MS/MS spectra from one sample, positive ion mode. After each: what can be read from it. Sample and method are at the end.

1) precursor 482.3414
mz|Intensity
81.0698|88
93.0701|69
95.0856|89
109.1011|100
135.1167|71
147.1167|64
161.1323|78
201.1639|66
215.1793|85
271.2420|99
Ion C27H48NO6+, likely [M+NH4]+ of C27H44O6; structure open. Eluted at 583 s.
Peaks: 81.0698 = C6H9+; 93.0701 = C7H9+; 95.0856 = C7H11+; 109.1011 = C8H13+; 135.1167 = C10H15+; 147.1167 = C11H15+; 161.1323 = C12H17+; 201.1639 = C15H21+; 215.1793 = C16H23+; 271.2420 = C20H31+

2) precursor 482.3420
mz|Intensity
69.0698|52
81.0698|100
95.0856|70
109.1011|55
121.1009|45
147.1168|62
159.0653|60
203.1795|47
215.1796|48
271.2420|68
Ion C27H48NO6+, likely [M+NH4]+ of C27H44O6; structure open. Class: Prenol lipids. Eluted at 589 s.
Peaks: 69.0698 = C5H9+; 81.0698 = C6H9+; 95.0856 = C7H11+; 109.1011 = C8H13+; 147.1168 = C11H15+; 159.0653 = C7H11O4+; 203.1795 = C15H23+; 215.1796 = C16H23+; 271.2420 = C20H31+

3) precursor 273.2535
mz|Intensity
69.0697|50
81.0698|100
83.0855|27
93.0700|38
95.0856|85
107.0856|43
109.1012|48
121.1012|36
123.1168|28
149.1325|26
Composition C20H33+; not identified further. Eluted at 591 s.
Peaks: 69.0697 = C5H9+; 81.0698 = C6H9+; 83.0855 = C6H11+; 93.0700 = C7H9+; 95.0856 = C7H11+; 107.0856 = C8H11+; 109.1012 = C8H13+; 123.1168 = C9H15+; 149.1325 = C11H17+

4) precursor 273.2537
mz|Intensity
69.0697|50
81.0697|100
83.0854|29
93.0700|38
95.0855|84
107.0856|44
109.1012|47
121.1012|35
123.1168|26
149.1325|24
Composition C20H33+; not identified further. Eluted at 594 s.
Peaks: 69.0697 = C5H9+; 81.0697 = C6H9+; 83.0854 = C6H11+; 93.0700 = C7H9+; 95.0855 = C7H11+; 107.0856 = C8H11+; 109.1012 = C8H13+; 123.1168 = C9H15+; 149.1325 = C11H17+

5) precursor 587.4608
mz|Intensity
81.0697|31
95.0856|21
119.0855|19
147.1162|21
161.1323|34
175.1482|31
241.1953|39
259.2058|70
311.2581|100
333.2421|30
Ion formula probably C37H63O5+. Eluted at 672 s.
Peaks: 81.0697 = C6H9+; 95.0856 = C7H11+; 119.0855 = C9H11+; 147.1162 = C11H15+; 161.1323 = C12H17+; 175.1482 = C13H19+; 241.1953 = C18H25+; 259.2058 = C18H27O+; 311.2581 = C19H35O3+; 333.2421 = C21H33O3+

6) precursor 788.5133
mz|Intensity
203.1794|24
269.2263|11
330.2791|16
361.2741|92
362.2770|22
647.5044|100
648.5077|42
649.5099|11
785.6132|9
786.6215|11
Ion C45H75NO8P+, likely [M+H]+ of C45H74NO8P; structure open. Class: Glycerophospholipids. Eluted at 683 s.
Peaks: 203.1794 = C15H23+; 269.2263 = C20H29+; 330.2791 = C22H36NO+; 361.2741 = C23H37O3+; 647.5044 = C43H67O4+

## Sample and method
Organism: Taonia atomaria
MS platform: LCMS q-TOF
Sample metadata: material: thallus surface; extract: methanol surface dip (5 s)
Project: Taonia atomaria intrathallE project LCMS pos
